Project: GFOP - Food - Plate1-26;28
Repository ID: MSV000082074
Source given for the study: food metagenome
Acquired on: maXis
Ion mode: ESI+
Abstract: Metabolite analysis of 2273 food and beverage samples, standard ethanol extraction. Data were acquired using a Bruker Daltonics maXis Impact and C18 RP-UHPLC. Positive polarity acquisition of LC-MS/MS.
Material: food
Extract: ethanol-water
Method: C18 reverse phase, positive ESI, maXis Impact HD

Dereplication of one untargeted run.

dict(spectrum_id=1, precursor=377.1448, z="1+", rt_seconds=140, MZ=np.array([243.086,377.145,172.085,244.089,216.076,200.080,359.134,198.065]), I=np.array([999,322,175,136,132,59,52,45]), ion=["","precursor","C10H10N3+","","","C11H10N3O+","C17H19N4O5+","C11H8N3O+"])
Interpretation: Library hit: Riboflavin; C17H20N4O6; [M+H]+; c12nc(=O)[nH]c(=O)c-1nc1cc(C)c(C)cc1n2CC(O)C(O)C(O)CO. Class: Pteridines and derivatives.

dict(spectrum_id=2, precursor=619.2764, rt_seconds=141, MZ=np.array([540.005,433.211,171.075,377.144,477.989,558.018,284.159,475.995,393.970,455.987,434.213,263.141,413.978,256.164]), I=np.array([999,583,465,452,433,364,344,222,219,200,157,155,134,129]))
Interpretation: No annotation.

dict(spectrum_id=3, precursor=243.1327, z="1+", rt_seconds=146, MZ=np.array([84.044,86.096,132.101,197.126,87.099,152.106]), I=np.array([999,728,303,70,38,34]), ion=["C4H6NO+","C5H12N+","C6H14NO2+","C10H17N2O2+","",""])
Interpretation: The ion is C11H19N2O4+. Class: Carboxylic acids and derivatives. Confidence 0.92.

dict(spectrum_id=4, precursor=310.1647, z="1+", rt_seconds=157, MZ=np.array([251.091,175.038,207.064,252.092,147.043,176.040,119.048,208.068,236.063,149.013,190.057]), I=np.array([999,328,241,85,81,52,45,43,34,33,32]), ion=["C13H15O5+ from *CCOC(=O)C=Cc1cc(OC)c(O)c(OC)c1","","C11H11O4+ from *C(=O)C=Cc1cc(OC)c(O)c(OC)c1","","C9H7O2+ coumaroyl acylium","","C8H7O+","","","",""])
Interpretation: Putatively Sinapine (C16H24NO5, [M]+): COc1cc(C=CC(=O)OCC[N+](C)(C)C)cc(OC)c1O. Compound class: Phenylpropanoids and polyketides > Cinnamic acids and derivatives.

dict(spectrum_id=5, precursor=416.2275, z="1+", rt_seconds=195, MZ=np.array([216.122,159.063,123.115,416.228,263.141,217.124,115.036,129.100,155.080,102.090,159.087,202.106,127.086,242.138]), I=np.array([999,339,196,160,100,97,78,71,69,55,48,47,47,44]), ion=["C10H18NO4+","C7H11O4+","C9H15+","precursor","","","","","","C5H12NO+","","C9H16NO4+","","C12H20NO4+"])
Interpretation: C20H34NO8+; most likely C20H33NO8 as [M+H]+. No structure assigned. Confidence 0.95.
Structure candidates for C20H33NO8 [M+H]+, most likely first: COC(=O)CCC(=O)OCCN1C(C)(C)CC(OC(=O)CCC(=O)O)CC1(C)C (in silico): 0.17; other: 0.83

dict(spectrum_id=6, precursor=207.0635, z="1+", rt_seconds=224, MZ=np.array([147.043,149.022,119.047,91.053,132.020,192.040,118.041,135.043,121.027,136.051,164.044,150.029,175.038,90.046]), I=np.array([999,956,623,525,385,364,336,280,237,211,207,199,184,152]), ion=["C9H7O2+","C8H5O3+","C8H7O+","C7H7+","","","","C8H7O2+","C7H5O2+","","","","C10H7O3+",""])
Interpretation: The ion is C11H11O4+. Class: Cinnamic acids and derivatives. Confidence 1.00.

dict(spectrum_id=7, precursor=225.0741, z="1+", rt_seconds=225, MZ=np.array([147.042,119.047,149.021,192.041,91.053,175.037,164.046,207.064,179.069,132.019,177.017,118.041,135.041,121.026]), I=np.array([999,993,830,642,625,569,370,323,301,296,247,237,217,163]), ion=["C9H7O2+","C8H7O+","C8H5O3+","","C7H7+","C10H7O3+","","C11H11O4+","C10H11O3+","","C9H5O4+","","C8H7O2+","C7H5O2+"])
Interpretation: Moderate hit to Sinapic acid, COc1cc(C=CC(=O)O)cc(OC)c1O; C11H12O5 as [M+H]+. The formula is firmer than the structure. Compound class: Cinnamic acids and derivatives.

dict(spectrum_id=8, precursor=314.1356, z="1+", rt_seconds=241, MZ=np.array([177.052,145.026,121.062,117.032,149.057,178.054,103.052,146.029,122.067,93.069,314.134,156.076,295.104,194.080]), I=np.array([999,779,637,150,143,100,78,56,54,53,53,46,37,31]), ion=["C10H9O3+ feruloyl acylium","C9H5O2+","C8H9O+ from *CCc1ccc(O)cc1","C8H5O+","","","C8H7+","","","C7H9+","","","","C10H12NO3+ from *NC(=O)C=Cc1ccc(O)c(OC)c1"])
Interpretation: C18H19NO4, seen as [M+H]+. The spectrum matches feruloyltyramine, COc1cc(C=CC(=O)NCCc2ccc(O)cc2)ccc1O (MSI level 2). (Phenols)

dict(spectrum_id=9, precursor=466.3140, z="1+", rt_seconds=250, MZ=np.array([337.250,412.282,355.261,430.292,319.240,159.115,161.130,338.254,199.146,413.285,147.115,431.296,158.079,213.162]), I=np.array([999,608,511,459,402,338,305,303,205,204,202,152,149,149]), ion=["C24H33O+","C26H38NO3+","C24H35O2+","C26H40NO4+","C24H31+","C12H15+","C12H17+","","C15H19+","","C11H15+","","C7H12NO3+","C16H21+"])
Interpretation: glycocholic acid, CC(CCC(=O)NCC(=O)O)C1CCC2C3C(O)CC4CC(O)CCC4(C)C3CC(O)C12C or a close isomer (C26H43NO6, [M+H]+). Class: Steroids and steroid derivatives. Confidence 0.91.
Structure candidates for C26H43NO6 [M+H]+, most likely first: glycocholic acid, CC(CCC(=O)NCC(=O)O)C1CCC2C3C(O)CC4CC(O)CCC4(C)C3CC(O)C12C: 0.43; other: 0.57

dict(spectrum_id=10, precursor=290.1729, z="1+", rt_seconds=258, MZ=np.array([137.058,290.173,138.089,138.062,154.120,122.033]), I=np.array([999,193,151,79,47,43]), ion=["C8H9O2+","precursor","C8H12NO+","","C9H16NO+",""])
Interpretation: The ion is C17H24NO3+. Class: Phenols. Confidence 0.99.

dict(spectrum_id=11, precursor=288.1580, z="1+", rt_seconds=260, MZ=np.array([203.069,137.058,171.042,143.047,175.074,115.053,204.073,160.050,288.157,188.045,161.057,152.105,138.059,144.054]), I=np.array([999,382,178,157,111,106,104,103,91,87,69,45,38,32]), ion=["C12H11O3+","C8H9O2+","C11H7O2+","C10H7O+","C11H11O2+","C9H7+","","","precursor","","C10H9O2+","C9H14NO+","",""])
Interpretation: The ion is C17H22NO3+. Class: Phenols. Confidence 1.00.

dict(spectrum_id=12, precursor=272.1269, z="1+", rt_seconds=280, MZ=np.array([201.053,135.043,143.048,115.053,171.043,272.127,173.058,202.058,195.137,159.042,137.084,136.047,151.145,116.057]), I=np.array([999,610,307,299,242,131,117,107,89,74,41,39,35,35]), ion=["C12H9O3+ from *C(=O)C=CC=Cc1ccc2c(c1)OCO2","C8H7O2+","C10H7O+","C9H7+","C11H7O2+","precursor","C11H9O2+ from *C=CC=Cc1ccc2c(c1)OCO2","","","C10H7O2+","","","",""])
Interpretation: [M+H]+, C16H17NO3, O=C(C=CC=Cc1ccc2c(c1)OCO2)N1CCCC1, Piperyline [level 2]. Compound class: Organoheterocyclic compounds / Benzodioxoles.

dict(spectrum_id=13, precursor=216.1367, z="1+", rt_seconds=288, MZ=np.array([131.048,103.053,216.137,104.057,132.048]), I=np.array([999,441,157,83,52]), ion=["C9H7O+","C8H7+","precursor","",""])
Interpretation: The ion is C14H18NO+. Class: Cinnamic acids and derivatives. Confidence 1.00.

dict(spectrum_id=14, precursor=543.2487, z="1+", rt_seconds=290, MZ=np.array([272.127,201.054,273.130,135.042,202.058]), I=np.array([999,291,217,53,49]), ion=["C16H18NO3+","C12H9O3+","","C8H7O2+",""])
Interpretation: The ion is C32H35N2O6+. Confidence 1.00.

dict(spectrum_id=15, precursor=272.1274, z="1+", rt_seconds=304, MZ=np.array([201.053,135.042,115.053,143.047,171.042,272.128,173.058,159.040,256.262,202.059,137.082,106.084,116.056,144.051]), I=np.array([999,572,358,343,215,147,95,83,67,65,57,44,41,33]), ion=["C12H9O3+ from *C(=O)C=CC=Cc1ccc2c(c1)OCO2","C8H7O2+","C9H7+","C10H7O+","C11H7O2+","precursor","C11H9O2+ from *C=CC=Cc1ccc2c(c1)OCO2","","","","","","",""])
Interpretation: Putatively Piperyline (C16H17NO3, [M+H]+): O=C(C=CC=Cc1ccc2c(c1)OCO2)N1CCCC1

dict(spectrum_id=16, precursor=274.1426, z="1+", rt_seconds=326, MZ=np.array([135.043,201.053,115.054,143.047,171.042,159.043,173.059,202.058,136.046,274.142,145.062,150.051,116.056,117.068]), I=np.array([999,677,336,296,250,90,88,81,69,69,60,51,35,34]), ion=["C8H7O2+","C12H9O3+ from *C(=O)C=CC=Cc1ccc2c(c1)OCO2","C9H7+","C10H7O+","C11H7O2+","C10H7O2+","C11H9O2+ from *C=CC=Cc1ccc2c(c1)OCO2","","","precursor","C10H9O+","","","C9H9+"])
Interpretation: [M+H]+, C16H19NO3, CC(C)CNC(=O)C=CC=Cc1ccc2c(c1)OCO2, Piperlonguminine [level 2]

dict(spectrum_id=17, precursor=288.1584, z="1+", rt_seconds=331, MZ=np.array([135.043,138.090,288.158,136.046,153.113]), I=np.array([999,297,286,75,32]), ion=["C8H7O2+ methylenedioxybenzyl or methoxybenzoyl","C8H12NO+ from *C=CC(=O)N1CCCCC1","precursor","",""])
Interpretation: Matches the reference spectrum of Piperanine. Formula C17H21NO3, ion [M+H]+, structure O=C(C=CCCc1ccc2c(c1)OCO2)N1CCCCC1. (Benzodioxoles)

dict(spectrum_id=18, precursor=286.1427, z="1+", rt_seconds=337, MZ=np.array([201.053,135.043,143.048,171.043,115.053,286.143,202.057,173.058,159.043,151.098]), I=np.array([999,336,261,219,207,141,108,89,57,44]), ion=["C12H9O3+ from *C(=O)C=CC=Cc1ccc2c(c1)OCO2","C8H7O2+","C10H7O+","C11H7O2+","C9H7+","precursor","","C11H9O2+ from *C=CC=Cc1ccc2c(c1)OCO2","C10H7O2+",""])
Interpretation: Level 2: Piperine | C17H19NO3 | [M+H]+ | O=C(C=CC=Cc1ccc2c(c1)OCO2)N1CCCCC1. Compound class: Alkaloids and derivatives.

dict(spectrum_id=19, precursor=571.2803, z="1+", rt_seconds=338, MZ=np.array([286.143,201.053,287.146]), I=np.array([999,215,191]), ion=["C17H20NO3+","C12H9O3+",""])
Interpretation: The ion is C34H39N2O6+. Confidence 1.00.

dict(spectrum_id=20, precursor=201.0538, z="1+", rt_seconds=340, MZ=np.array([115.053,143.048,201.053,171.043,116.057,159.043,103.053,144.052]), I=np.array([999,270,142,78,50,43,39,37]), ion=["C9H7+","C10H7O+","precursor","C11H7O2+","","C10H7O2+","",""])
Interpretation: The ion is C12H9O3+. Class: Benzodioxoles. Confidence 1.00. May be an in-source fragment of 18.

dict(spectrum_id=21, precursor=300.1579, z="1+", rt_seconds=344, MZ=np.array([131.047,103.052,161.058,169.063,124.075,141.069,132.051,300.158,197.057,227.068,135.041,199.075,162.063]), I=np.array([999,238,226,147,125,121,85,84,46,46,45,43,37]), ion=["C9H7O+","C8H7+","C10H9O2+","C12H9O+","C7H10NO+","C11H9+","","precursor","C13H9O2+","C14H11O3+","","C13H11O2+",""])
Interpretation: C18H22NO3+; most likely C18H21NO3 as [M+H]+. No structure assigned. Class: Benzodioxoles. Confidence 0.99.

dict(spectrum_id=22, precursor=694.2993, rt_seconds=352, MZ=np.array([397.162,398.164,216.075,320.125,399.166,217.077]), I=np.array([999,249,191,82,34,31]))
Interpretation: No confident match or formula.

dict(spectrum_id=23, precursor=286.1424, z="1+", rt_seconds=370, MZ=np.array([201.053,135.043,171.044,143.048,115.051,202.057,286.141,136.046,173.059,195.135,116.058,149.131]), I=np.array([999,539,303,280,244,119,105,79,71,64,55,46]), ion=["C12H9O3+ from *C(=O)C=CC=Cc1ccc2c(c1)OCO2","C8H7O2+","C11H7O2+","C10H7O+","","","precursor","","C11H9O2+ from *C=CC=Cc1ccc2c(c1)OCO2","","",""])
Interpretation: Piperine, C17H19NO3, [M+H]+, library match (level 2). SMILES O=C(C=CC=Cc1ccc2c(c1)OCO2)N1CCCCC1. (Alkaloids and derivatives)

dict(spectrum_id=24, precursor=314.1739, z="1+", rt_seconds=378, MZ=np.array([131.048,161.058,103.053,138.090,132.051,314.174,169.063,141.068,135.043,227.069]), I=np.array([999,245,238,205,95,86,83,67,52,47]), ion=["C9H7O+","C10H9O2+","C8H7+","C8H12NO+","","precursor","C12H9O+","C11H9+","C8H7O2+","C14H11O3+"])
Interpretation: The ion is C19H24NO3+. Confidence 1.00.

dict(spectrum_id=25, precursor=312.1584, z="1+", rt_seconds=379, MZ=np.array([169.063,141.068,131.048,227.069,197.058,199.074,103.053,161.058,138.090,170.067,142.071,112.074,228.073,132.051]), I=np.array([999,848,621,503,281,243,184,156,145,117,87,85,64,43]), ion=["C12H9O+","C11H9+","C9H7O+","C14H11O3+","C13H9O2+","C13H11O2+","C8H7+","C10H9O2+","C8H12NO+","","","C6H10NO+","",""])
Interpretation: The ion is C19H22NO3+. Confidence 1.00.

dict(spectrum_id=26, precursor=542.3243, z="1+", rt_seconds=385, MZ=np.array([184.072,104.106,542.323,185.075,124.998,524.314,258.109,86.096]), I=np.array([999,214,201,64,57,50,33,33]), ion=["C5H15NO4P+","C5H14NO+","precursor","","C2H6O4P+","C28H47NO6P+","",""])
Interpretation: lysophosphatidylcholine; LPC 20:5; C28H48NO7P; [M+H]+.

dict(spectrum_id=27, precursor=518.3241, z="1+", rt_seconds=385, MZ=np.array([184.072,104.106,518.325,124.998,185.076,337.274,500.311,335.260]), I=np.array([999,204,202,77,68,37,35,34]), ion=["","C5H14NO+","precursor","C2H6O4P+","","","",""])
Interpretation: lysophosphatidylcholine; LPC 18:3; C26H48NO7P; [M+H]+.

dict(spectrum_id=28, precursor=401.1955, z="1+", rt_seconds=391, MZ=np.array([193.085,165.090,133.064,208.107,150.066,194.088,118.040,105.069,161.058,151.072,192.077,135.080,124.049,134.070]), I=np.array([999,294,250,205,156,130,97,90,82,62,60,53,53,52]), ion=["C11H13O3+ from *Oc1c(OC)cc(CC=C)cc1OC","C10H13O2+","C9H9O+","","","","","C8H9+","C10H9O2+","C9H11O2+","","C9H11O+","",""])
Interpretation: C23H30O7, seen as [M+H-H2O]+. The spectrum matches 2-(4-Allyl-2,6-dimethoxyphenoxy)-1-(3,4,5-trimethoxyphenyl)-1-propanol, C=CCc1cc(OC)c(OC(C)C(O)c2cc(OC)c(OC)c(OC)c2)c(OC)c1 (MSI level 2).

dict(spectrum_id=29, precursor=520.3400, z="1+", rt_seconds=404, MZ=np.array([184.072,104.106,520.340,124.998,185.075,502.329,86.096,337.273]), I=np.array([999,206,202,67,64,43,40,33]), ion=["C5H15NO4P+","C5H14NO+","precursor","C2H6O4P+","","C26H49NO6P+","C5H12N+",""])
Interpretation: Lipid: LPC 18:2 (C26H50NO7P, [M+H]+).

dict(spectrum_id=30, precursor=544.3396, z="1+", rt_seconds=405, MZ=np.array([184.072,104.106,544.339,124.998,185.075,483.248,86.096,526.329]), I=np.array([999,217,193,65,62,54,42,38]), ion=["C5H15NO4P+","C5H14NO+","precursor","C2H6O4P+","","","C5H12N+",""])
Interpretation: Level 3: LPC 20:4 | C28H50NO7P | [M+H]+.

dict(spectrum_id=31, precursor=340.1899, z="1+", rt_seconds=415, MZ=np.array([131.048,112.075,179.129,161.059,340.190,164.105,138.091,103.053,132.052,178.121,135.046,84.080,113.077,180.133]), I=np.array([999,696,510,343,257,238,237,199,102,78,68,58,44,39]), ion=["C9H7O+","C6H10NO+","","C10H9O2+","precursor","C10H14NO+","C8H12NO+","C8H7+","","C11H16NO+","","C5H10N+","",""])
Interpretation: The ion is C21H26NO3+. Confidence 0.99.

dict(spectrum_id=32, precursor=570.3557, z="1+", rt_seconds=416, MZ=np.array([184.072,570.355,104.106,185.076,486.191,124.998,295.221,552.341,192.102]), I=np.array([999,220,196,57,46,46,44,35,30]), ion=["C5H15NO4P+","precursor","C5H14NO+","","","C2H6O4P+","C18H31O3+","",""])
Interpretation: Level 3: LPC 22:5 | C30H52NO7P | [M+H]+.

dict(spectrum_id=33, precursor=496.3396, z="1+", rt_seconds=417, MZ=np.array([184.072,104.106,496.340,124.998,185.075,86.095,313.273,478.328]), I=np.array([999,219,165,83,62,53,50,36]), ion=["C5H15NO4P+","C5H14NO+","precursor","C2H6O4P+","","C5H12N+","C19H37O3+",""])
Interpretation: Level 3: LPC 16:0 | C24H50NO7P | [M+H]+.
